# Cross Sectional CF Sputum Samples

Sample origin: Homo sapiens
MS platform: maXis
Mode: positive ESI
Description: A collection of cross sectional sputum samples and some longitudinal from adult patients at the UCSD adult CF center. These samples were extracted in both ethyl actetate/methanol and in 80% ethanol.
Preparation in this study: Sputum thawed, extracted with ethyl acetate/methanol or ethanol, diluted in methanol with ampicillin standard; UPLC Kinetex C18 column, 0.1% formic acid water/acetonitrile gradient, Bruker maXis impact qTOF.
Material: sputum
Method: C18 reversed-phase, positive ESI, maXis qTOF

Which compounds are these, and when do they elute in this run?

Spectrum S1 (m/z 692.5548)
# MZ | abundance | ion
690.5596 | 8 | 
690.4133 | 10 | 
606.3838 | 10 | 
577.5116 | 8 | 
559.3456 | 8 | 
548.3331 | 7 | 
464.4526 | 8 | 
457.2406 | 7 | 
433.3984 | 7 | 
392.1903 | 7 | 
377.2407 | 10 | 
353.2607 | 12 | 
349.1776 | 7 | 
348.1902 | 9 | 
338.2066 | 7 | C15H33NO5P+
337.0966 | 13 | 
321.1748 | 8 | 
307.1487 | 10 | 
255.2671 | 9 | C17H35O+
255.0702 | 8 | 
193.0614 | 8 | C7H14O4P+
185.0784 | 14 | 
184.0748 | 100 | 
178.1129 | 10 | 
177.1194 | 9 | 
175.1302 | 8 | 
162.0489 | 12 | 
139.8953 | 10 | 
Identity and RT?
[M+H]+ of PC O-30:0, C38H78NO7P (rule-based lipid annotation). Sum composition; the individual chains are not resolved. Retention 9.0 min.

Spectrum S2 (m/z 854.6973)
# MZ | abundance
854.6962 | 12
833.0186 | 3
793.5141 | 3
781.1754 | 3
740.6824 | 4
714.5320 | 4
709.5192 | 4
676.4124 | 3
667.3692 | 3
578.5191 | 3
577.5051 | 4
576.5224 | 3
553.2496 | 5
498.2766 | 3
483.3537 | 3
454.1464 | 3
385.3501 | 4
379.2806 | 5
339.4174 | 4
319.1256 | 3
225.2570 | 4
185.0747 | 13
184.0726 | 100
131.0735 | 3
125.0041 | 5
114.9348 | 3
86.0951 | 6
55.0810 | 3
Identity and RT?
Lipid: PC O-42:3 (C50H96NO7P, [M+H]+). Sum composition; the individual chains are not resolved. Retention 8.6 min.

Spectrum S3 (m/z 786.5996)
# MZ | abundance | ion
654.1504 | 5 | 
644.4804 | 5 | 
636.2556 | 6 | 
605.5478 | 33 | C39H73O4+
604.5240 | 7 | 
600.4991 | 5 | 
585.2508 | 5 | 
583.3830 | 5 | 
546.3483 | 5 | 
487.2832 | 5 | C25H44O7P+
485.3271 | 5 | 
413.2195 | 5 | 
384.1611 | 6 | 
352.2898 | 5 | 
341.3137 | 6 | 
339.2918 | 5 | 
337.2741 | 5 | C21H37O3+
267.2772 | 7 | 
265.2563 | 11 | 
186.0802 | 6 | 
185.0789 | 12 | 
184.0730 | 100 | 
183.9380 | 7 | 
165.8874 | 6 | 
163.1490 | 5 | C12H19+
152.1508 | 5 | 
99.1027 | 6 | 
95.0849 | 6 | C7H11+
Identity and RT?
Ion formula C44H85NO8P+; adduct and structure open. (p = 1.00). Retention 7.5 min.

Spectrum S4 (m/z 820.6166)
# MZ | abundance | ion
817.5083 | 13 | 
764.0353 | 11 | 
707.2440 | 15 | 
652.0415 | 12 | 
635.5281 | 14 | 
629.1097 | 12 | 
583.1232 | 11 | 
573.3727 | 11 | 
568.1854 | 12 | 
536.3046 | 18 | 
532.3776 | 18 | C28H55NO6P+
531.3553 | 11 | 
530.3668 | 14 | 
525.2588 | 14 | 
474.2971 | 27 | C24H45NO6P+
471.3130 | 14 | 
470.8615 | 13 | 
419.9503 | 17 | 
397.1895 | 14 | 
385.2798 | 11 | 
303.8994 | 13 | 
264.2663 | 12 | 
257.2014 | 11 | 
233.0264 | 11 | 
186.0820 | 14 | 
184.0730 | 100 | 
168.0629 | 12 | 
104.1137 | 28 | 
What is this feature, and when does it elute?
Level 3: PC O-40:6 | C48H86NO7P | [M+H]+. Retention 7.6 min.

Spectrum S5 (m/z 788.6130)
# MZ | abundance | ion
727.5660 | 10 | C42H80O7P+
627.5811 | 9 | C39H80O3P+
609.5124 | 12 | 
606.5505 | 9 | 
587.5466 | 9 | 
525.3828 | 9 | 
483.9841 | 11 | 
458.0020 | 10 | 
373.9941 | 9 | 
359.9617 | 10 | 
341.2993 | 16 | 
332.2088 | 10 | 
288.9615 | 10 | 
270.9822 | 9 | 
269.8087 | 9 | 
266.2612 | 10 | 
264.8456 | 9 | 
227.1769 | 10 | 
226.0278 | 10 | 
197.0790 | 9 | 
190.0200 | 9 | 
185.0758 | 9 | 
184.0737 | 100 | 
164.0049 | 10 | 
158.0279 | 15 | 
124.0890 | 9 | 
108.9144 | 9 | 
88.0392 | 11 | C3H6NO2+
Which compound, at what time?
Fragments are those of a phosphatidylcholine. Mass fits PC 36:1, C44H86NO8P, as [M+H]+. Retention 10.8 min.
